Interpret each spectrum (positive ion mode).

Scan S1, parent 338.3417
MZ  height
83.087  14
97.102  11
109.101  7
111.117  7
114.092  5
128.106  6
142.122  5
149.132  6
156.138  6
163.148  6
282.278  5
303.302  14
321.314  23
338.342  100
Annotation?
Likely formula C22H43NO ([M+H]+, ion C22H44NO+). Likely class: Fatty Acyls. RT 7.5 min.
Peaks:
- 83.087 = C6H11+
- 97.102 = C7H13+
- 109.101 = C8H13+
- 111.117 = C8H15+
- 114.092 = C6H12NO+
- 128.106 = C7H14NO+
- 142.122 = C8H16NO+
- 149.132 = C11H17+
- 156.138 = C9H18NO+
- 163.148 = C12H19+
- 282.278 = C18H36NO+
- 321.314 = C22H41O+
- 338.342 = precursor

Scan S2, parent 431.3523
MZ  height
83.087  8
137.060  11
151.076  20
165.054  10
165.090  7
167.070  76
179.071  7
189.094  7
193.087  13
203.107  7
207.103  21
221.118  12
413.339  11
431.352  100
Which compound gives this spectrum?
Ion formula C28H47O3+; adduct and structure open. RT 7.6 min.
Peaks:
- 137.060 = C8H9O2+
- 165.054 = C9H9O3+
- 165.090 = C10H13O2+
- 167.070 = C9H11O3+
- 179.071 = C10H11O3+
- 193.087 = C11H13O3+
- 203.107 = C13H15O2+
- 221.118 = C13H17O3+
- 413.339 = C28H45O2+
- 431.352 = precursor

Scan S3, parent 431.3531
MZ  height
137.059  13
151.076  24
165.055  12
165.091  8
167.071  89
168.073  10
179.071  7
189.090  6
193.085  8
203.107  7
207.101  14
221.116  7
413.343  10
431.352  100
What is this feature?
Ion formula probably C28H47O3+. RT 7.6 min.
Peaks:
- 137.059 = C8H9O2+
- 151.076 = C9H11O2+
- 165.055 = C9H9O3+
- 165.091 = C10H13O2+
- 167.071 = C9H11O3+
- 189.090 = C12H13O2+
- 193.085 = C11H13O3+
- 203.107 = C13H15O2+
- 207.101 = C12H15O3+
- 221.116 = C13H17O3+
- 413.343 = C28H45O2+
- 431.352 = precursor

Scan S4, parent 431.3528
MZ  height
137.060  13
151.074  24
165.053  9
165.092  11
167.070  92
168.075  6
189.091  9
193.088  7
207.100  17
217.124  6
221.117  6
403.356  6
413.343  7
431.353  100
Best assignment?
Ion formula probably C28H47O3+. RT 7.7 min.
Peaks:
- 137.060 = C8H9O2+
- 151.074 = C9H11O2+
- 167.070 = C9H11O3+
- 189.091 = C12H13O2+
- 207.100 = C12H15O3+
- 221.117 = C13H17O3+
- 403.356 = C27H47O2+
- 413.343 = C28H45O2+
- 431.353 = precursor

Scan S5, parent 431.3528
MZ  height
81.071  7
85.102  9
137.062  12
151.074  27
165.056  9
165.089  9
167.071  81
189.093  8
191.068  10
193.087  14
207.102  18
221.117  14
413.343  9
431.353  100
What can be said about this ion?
Ion formula probably C28H47O3+. RT 7.7 min.
Peaks:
- 85.102 = C6H13+
- 151.074 = C9H11O2+
- 167.071 = C9H11O3+
- 193.087 = C11H13O3+
- 207.102 = C12H15O3+
- 221.117 = C13H17O3+
- 413.343 = C28H45O2+
- 431.353 = precursor

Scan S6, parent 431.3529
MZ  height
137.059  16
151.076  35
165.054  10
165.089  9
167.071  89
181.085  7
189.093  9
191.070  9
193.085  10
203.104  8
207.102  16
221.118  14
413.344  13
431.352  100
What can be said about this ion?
Ion formula probably C28H47O3+. RT 7.7 min.
Peaks:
- 137.059 = C8H9O2+
- 151.076 = C9H11O2+
- 165.054 = C9H9O3+
- 167.071 = C9H11O3+
- 181.085 = C10H13O3+
- 191.070 = C11H11O3+
- 193.085 = C11H13O3+
- 207.102 = C12H15O3+
- 221.118 = C13H17O3+
- 413.344 = C28H45O2+
- 431.352 = precursor

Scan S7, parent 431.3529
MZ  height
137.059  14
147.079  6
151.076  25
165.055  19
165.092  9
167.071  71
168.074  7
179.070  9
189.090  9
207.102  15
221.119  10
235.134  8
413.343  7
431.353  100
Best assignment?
Ion formula probably C28H47O3+. RT 7.7 min.
Peaks:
- 137.059 = C8H9O2+
- 151.076 = C9H11O2+
- 165.055 = C9H9O3+
- 165.092 = C10H13O2+
- 167.071 = C9H11O3+
- 179.070 = C10H11O3+
- 189.090 = C12H13O2+
- 207.102 = C12H15O3+
- 235.134 = C14H19O3+
- 413.343 = C28H45O2+
- 431.353 = precursor

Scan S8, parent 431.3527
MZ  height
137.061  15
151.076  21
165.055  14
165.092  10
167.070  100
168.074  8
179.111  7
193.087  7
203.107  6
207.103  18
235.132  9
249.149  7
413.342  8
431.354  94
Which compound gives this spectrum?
Ion formula probably C28H47O3+. RT 7.7 min.
Peaks:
- 165.055 = C9H9O3+
- 167.070 = C9H11O3+
- 203.107 = C13H15O2+
- 207.103 = C12H15O3+
- 235.132 = C14H19O3+
- 249.149 = C15H21O3+
- 413.342 = C28H45O2+
- 431.354 = precursor

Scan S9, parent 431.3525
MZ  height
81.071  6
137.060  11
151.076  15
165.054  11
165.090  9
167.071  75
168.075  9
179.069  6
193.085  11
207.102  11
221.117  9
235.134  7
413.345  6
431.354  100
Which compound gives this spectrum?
Ion formula probably C28H47O3+. RT 7.7 min.
Peaks:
- 137.060 = C8H9O2+
- 151.076 = C9H11O2+
- 165.054 = C9H9O3+
- 165.090 = C10H13O2+
- 167.071 = C9H11O3+
- 193.085 = C11H13O3+
- 207.102 = C12H15O3+
- 221.117 = C13H17O3+
- 235.134 = C14H19O3+
- 431.354 = precursor

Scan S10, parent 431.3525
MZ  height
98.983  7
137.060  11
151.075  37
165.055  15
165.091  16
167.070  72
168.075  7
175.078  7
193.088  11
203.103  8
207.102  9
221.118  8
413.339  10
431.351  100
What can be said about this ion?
Ion formula probably C28H47O3+. RT 7.8 min.
Peaks:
- 137.060 = C8H9O2+
- 151.075 = C9H11O2+
- 165.055 = C9H9O3+
- 165.091 = C10H13O2+
- 167.070 = C9H11O3+
- 207.102 = C12H15O3+
- 221.118 = C13H17O3+
- 413.339 = C28H45O2+
- 431.351 = precursor

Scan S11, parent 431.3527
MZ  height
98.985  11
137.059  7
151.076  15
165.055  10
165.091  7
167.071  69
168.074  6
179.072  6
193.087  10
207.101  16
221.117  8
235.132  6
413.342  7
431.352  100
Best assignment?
Ion formula C28H47O3+; adduct and structure open. RT 8.2 min.
Peaks:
- 137.059 = C8H9O2+
- 151.076 = C9H11O2+
- 165.055 = C9H9O3+
- 165.091 = C10H13O2+
- 167.071 = C9H11O3+
- 193.087 = C11H13O3+
- 207.101 = C12H15O3+
- 221.117 = C13H17O3+
- 235.132 = C14H19O3+
- 413.342 = C28H45O2+
- 431.352 = precursor

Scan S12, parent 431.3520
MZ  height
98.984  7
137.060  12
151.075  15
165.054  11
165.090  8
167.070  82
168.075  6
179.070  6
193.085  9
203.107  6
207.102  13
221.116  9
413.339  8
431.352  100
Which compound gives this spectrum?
Ion formula C28H47O3+; adduct and structure open. RT 8.3 min.
Peaks:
- 137.060 = C8H9O2+
- 151.075 = C9H11O2+
- 165.054 = C9H9O3+
- 165.090 = C10H13O2+
- 167.070 = C9H11O3+
- 179.070 = C10H11O3+
- 193.085 = C11H13O3+
- 203.107 = C13H15O2+
- 207.102 = C12H15O3+
- 221.116 = C13H17O3+
- 413.339 = C28H45O2+
- 431.352 = precursor

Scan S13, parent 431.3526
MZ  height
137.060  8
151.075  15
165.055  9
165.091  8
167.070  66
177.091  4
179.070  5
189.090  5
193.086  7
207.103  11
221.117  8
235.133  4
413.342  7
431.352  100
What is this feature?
Ion formula C28H47O3+; adduct and structure open. RT 8.3 min.
Peaks:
- 137.060 = C8H9O2+
- 151.075 = C9H11O2+
- 165.055 = C9H9O3+
- 165.091 = C10H13O2+
- 167.070 = C9H11O3+
- 177.091 = C11H13O2+
- 179.070 = C10H11O3+
- 189.090 = C12H13O2+
- 193.086 = C11H13O3+
- 207.103 = C12H15O3+
- 221.117 = C13H17O3+
- 235.133 = C14H19O3+
- 413.342 = C28H45O2+
- 431.352 = precursor

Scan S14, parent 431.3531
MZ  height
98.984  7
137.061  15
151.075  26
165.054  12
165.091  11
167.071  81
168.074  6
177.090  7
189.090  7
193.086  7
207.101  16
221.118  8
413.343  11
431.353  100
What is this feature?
Ion formula probably C28H47O3+. RT 8.3 min.
Peaks:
- 137.061 = C8H9O2+
- 151.075 = C9H11O2+
- 165.054 = C9H9O3+
- 165.091 = C10H13O2+
- 167.071 = C9H11O3+
- 177.090 = C11H13O2+
- 189.090 = C12H13O2+
- 193.086 = C11H13O3+
- 207.101 = C12H15O3+
- 221.118 = C13H17O3+
- 413.343 = C28H45O2+
- 431.353 = precursor

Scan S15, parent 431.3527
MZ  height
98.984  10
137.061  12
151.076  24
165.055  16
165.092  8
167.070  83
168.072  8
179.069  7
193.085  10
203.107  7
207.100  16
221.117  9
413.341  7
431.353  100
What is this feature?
Ion formula probably C28H47O3+. RT 8.3 min.
Peaks:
- 137.061 = C8H9O2+
- 151.076 = C9H11O2+
- 165.055 = C9H9O3+
- 165.092 = C10H13O2+
- 167.070 = C9H11O3+
- 179.069 = C10H11O3+
- 193.085 = C11H13O3+
- 203.107 = C13H15O2+
- 207.100 = C12H15O3+
- 221.117 = C13H17O3+
- 413.341 = C28H45O2+
- 431.353 = precursor

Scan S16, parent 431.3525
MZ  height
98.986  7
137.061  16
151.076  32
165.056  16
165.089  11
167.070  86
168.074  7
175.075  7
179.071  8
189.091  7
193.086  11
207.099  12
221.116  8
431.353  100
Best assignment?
Ion formula probably C28H47O3+. RT 8.3 min.
Peaks:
- 137.061 = C8H9O2+
- 151.076 = C9H11O2+
- 167.070 = C9H11O3+
- 175.075 = C11H11O2+
- 179.071 = C10H11O3+
- 189.091 = C12H13O2+
- 193.086 = C11H13O3+
- 221.116 = C13H17O3+
- 431.353 = precursor

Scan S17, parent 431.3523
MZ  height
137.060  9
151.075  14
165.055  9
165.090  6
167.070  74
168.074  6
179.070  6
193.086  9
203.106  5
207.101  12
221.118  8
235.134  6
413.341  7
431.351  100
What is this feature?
Ion formula C28H47O3+; adduct and structure open. RT 8.4 min.
Peaks:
- 137.060 = C8H9O2+
- 151.075 = C9H11O2+
- 165.055 = C9H9O3+
- 165.090 = C10H13O2+
- 167.070 = C9H11O3+
- 179.070 = C10H11O3+
- 193.086 = C11H13O3+
- 203.106 = C13H15O2+
- 207.101 = C12H15O3+
- 221.118 = C13H17O3+
- 235.134 = C14H19O3+
- 413.341 = C28H45O2+
- 431.351 = precursor

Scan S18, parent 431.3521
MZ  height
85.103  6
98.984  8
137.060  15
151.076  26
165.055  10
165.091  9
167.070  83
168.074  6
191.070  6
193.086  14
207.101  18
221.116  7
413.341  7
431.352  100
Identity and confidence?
Ion formula probably C28H47O3+. RT 8.4 min.
Peaks:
- 137.060 = C8H9O2+
- 151.076 = C9H11O2+
- 165.055 = C9H9O3+
- 165.091 = C10H13O2+
- 167.070 = C9H11O3+
- 191.070 = C11H11O3+
- 193.086 = C11H13O3+
- 207.101 = C12H15O3+
- 221.116 = C13H17O3+
- 413.341 = C28H45O2+
- 431.352 = precursor

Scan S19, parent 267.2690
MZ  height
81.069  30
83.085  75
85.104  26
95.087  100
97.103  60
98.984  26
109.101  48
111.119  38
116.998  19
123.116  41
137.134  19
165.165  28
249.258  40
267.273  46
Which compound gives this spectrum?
Ion formula C18H35O+; adduct and structure open. RT 8.4 min.
Peaks:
- 81.069 = C6H9+
- 83.085 = C6H11+
- 95.087 = C7H11+
- 109.101 = C8H13+
- 123.116 = C9H15+
- 165.165 = C12H21+
- 249.258 = C18H33+

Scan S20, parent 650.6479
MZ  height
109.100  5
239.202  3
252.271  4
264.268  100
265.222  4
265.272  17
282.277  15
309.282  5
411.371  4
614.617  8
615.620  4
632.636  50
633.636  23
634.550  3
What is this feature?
Head-group and chain ions give ceramide: Cer 18:1;O2/24:0, C42H83NO3, [M+H]+. Double-bond positions are not determined. RT 8.6 min.
Peaks:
- 109.100 = C8H13+
- 264.268 = C18H34N+
- 282.277 = C18H36NO+
- 632.636 = C42H82NO2+

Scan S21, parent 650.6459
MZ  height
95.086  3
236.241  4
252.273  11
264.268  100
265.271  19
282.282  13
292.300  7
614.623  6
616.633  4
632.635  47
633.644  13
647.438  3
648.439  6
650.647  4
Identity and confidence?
Likely formula C42H83NO3 ([M+H]+, ion C42H84NO3+). Likely class: Sphingolipids. RT 8.6 min.
Peaks:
- 264.268 = C18H34N+
- 292.300 = C20H38N+
- 614.623 = C42H80NO+
- 632.635 = C42H82NO2+
- 650.647 = precursor

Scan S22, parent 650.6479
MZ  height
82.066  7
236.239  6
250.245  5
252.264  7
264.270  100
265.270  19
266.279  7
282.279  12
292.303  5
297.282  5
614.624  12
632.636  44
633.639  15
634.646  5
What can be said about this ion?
Level 3: Cer 18:1;O2/24:0 | C42H83NO3 | [M+H]+. RT 8.6 min.
Peaks:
- 264.270 = C18H34N+
- 282.279 = C18H36NO+
- 614.624 = C42H80NO+
- 632.636 = C42H82NO2+

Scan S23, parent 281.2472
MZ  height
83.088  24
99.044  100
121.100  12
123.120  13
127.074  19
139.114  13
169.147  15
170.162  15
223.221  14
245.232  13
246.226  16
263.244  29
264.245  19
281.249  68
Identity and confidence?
Ion formula C18H33O2+; adduct and structure open. RT 8.7 min.
Peaks:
- 99.044 = C5H7O2+
- 121.100 = C9H13+
- 127.074 = C7H11O2+
- 281.249 = precursor

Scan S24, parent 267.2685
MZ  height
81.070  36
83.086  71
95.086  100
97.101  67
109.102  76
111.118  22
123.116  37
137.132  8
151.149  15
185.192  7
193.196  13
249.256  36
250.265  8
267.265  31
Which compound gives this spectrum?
Ion formula C18H35O+; adduct and structure open. RT 9.1 min.
Peaks:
- 81.070 = C6H9+
- 83.086 = C6H11+
- 95.086 = C7H11+
- 97.101 = C7H13+
- 109.102 = C8H13+
- 111.118 = C8H15+
- 123.116 = C9H15+
- 137.132 = C10H17+
- 151.149 = C11H19+
- 267.265 = precursor

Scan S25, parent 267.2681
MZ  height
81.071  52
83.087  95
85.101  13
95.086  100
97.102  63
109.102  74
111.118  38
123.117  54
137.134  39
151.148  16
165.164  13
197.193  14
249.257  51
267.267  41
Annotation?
Ion formula C18H35O+; adduct and structure open. RT 9.1 min.
Peaks:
- 81.071 = C6H9+
- 85.101 = C6H13+
- 95.086 = C7H11+
- 97.102 = C7H13+
- 109.102 = C8H13+
- 111.118 = C8H15+
- 123.117 = C9H15+
- 151.148 = C11H19+
- 165.164 = C12H21+
- 249.257 = C18H33+
- 267.267 = precursor

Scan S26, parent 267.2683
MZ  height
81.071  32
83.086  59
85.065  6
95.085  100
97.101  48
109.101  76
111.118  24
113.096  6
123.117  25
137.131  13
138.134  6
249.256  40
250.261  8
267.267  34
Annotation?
Ion formula C18H35O+; adduct and structure open. RT 9.1 min.
Peaks:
- 83.086 = C6H11+
- 85.065 = C5H9O+
- 95.085 = C7H11+
- 97.101 = C7H13+
- 109.101 = C8H13+
- 111.118 = C8H15+
- 113.096 = C7H13O+
- 123.117 = C9H15+
- 249.256 = C18H33+
- 267.267 = precursor

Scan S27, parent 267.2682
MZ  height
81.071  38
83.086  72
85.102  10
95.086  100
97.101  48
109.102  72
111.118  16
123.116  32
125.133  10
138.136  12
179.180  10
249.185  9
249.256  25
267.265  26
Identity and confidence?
Ion formula C18H35O+; adduct and structure open. RT 9.3 min.
Peaks:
- 83.086 = C6H11+
- 85.102 = C6H13+
- 95.086 = C7H11+
- 97.101 = C7H13+
- 109.102 = C8H13+
- 123.116 = C9H15+
- 125.133 = C9H17+
- 179.180 = C13H23+
- 249.256 = C18H33+

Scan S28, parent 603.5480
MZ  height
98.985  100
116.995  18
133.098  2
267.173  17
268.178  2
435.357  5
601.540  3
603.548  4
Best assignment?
Likely formula C36H75O4P ([M+H]+, ion C36H76O4P+). Likely class: Organic phosphoric acids and derivatives. RT 9.3 min.
Chance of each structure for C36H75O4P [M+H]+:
- tridodecyl phosphate, CCCCCCCCCCCCOP(=O)(OCCCCCCCCCCCC)OCCCCCCCCCCCC (45%)
- tris(2-butyloctyl) phosphate, CCCCCCC(CCCC)COP(=O)(OCC(CCCC)CCCCCC)OCC(CCCC)CCCCCC (6%)
- tris(10-methylundecyl) phosphate, CC(C)CCCCCCCCCOP(=O)(OCCCCCCCCCC(C)C)OCCCCCCCCCC(C)C (6%)
- tris(2,6,8-trimethylnonyl) phosphate, CC(C)CC(C)CCCC(C)COP(=O)(OCC(C)CCCC(C)CC(C)C)OCC(C)CCCC(C)CC(C)C (5%)
- none of these (38%)
Peaks:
- 98.985 = H4O4P+
- 435.357 = C24H52O4P+
- 603.548 = precursor

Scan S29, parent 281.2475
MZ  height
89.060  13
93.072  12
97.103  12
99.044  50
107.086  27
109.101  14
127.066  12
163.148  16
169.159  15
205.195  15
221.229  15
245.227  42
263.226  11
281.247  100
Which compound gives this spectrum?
Ion formula C18H33O2+; adduct and structure open. RT 9.3 min.
Chance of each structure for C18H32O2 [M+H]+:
- Chaulmoogric Acid, O=C(O)CCCCCCCCCCCCC1C=CCC1 (6%)
- none of these (94%)
Peaks:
- 99.044 = C5H7O2+
- 107.086 = C8H11+
- 109.101 = C8H13+
- 163.148 = C12H19+
- 169.159 = C11H21O+
- 205.195 = C15H25+
- 245.227 = C18H29+
- 281.247 = precursor

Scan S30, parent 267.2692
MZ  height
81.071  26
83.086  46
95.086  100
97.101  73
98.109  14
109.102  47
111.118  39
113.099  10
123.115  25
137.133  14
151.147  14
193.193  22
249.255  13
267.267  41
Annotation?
Ion formula C18H35O+; adduct and structure open. RT 9.4 min.
Peaks:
- 81.071 = C6H9+
- 83.086 = C6H11+
- 95.086 = C7H11+
- 97.101 = C7H13+
- 109.102 = C8H13+
- 137.133 = C10H17+
- 267.267 = precursor

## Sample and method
Acquired on: maXis
Method: RP C18 LC-MS/MS positive, maXis qTOF
Run type: blank
Title: AMG 500 antibiotics 09222016
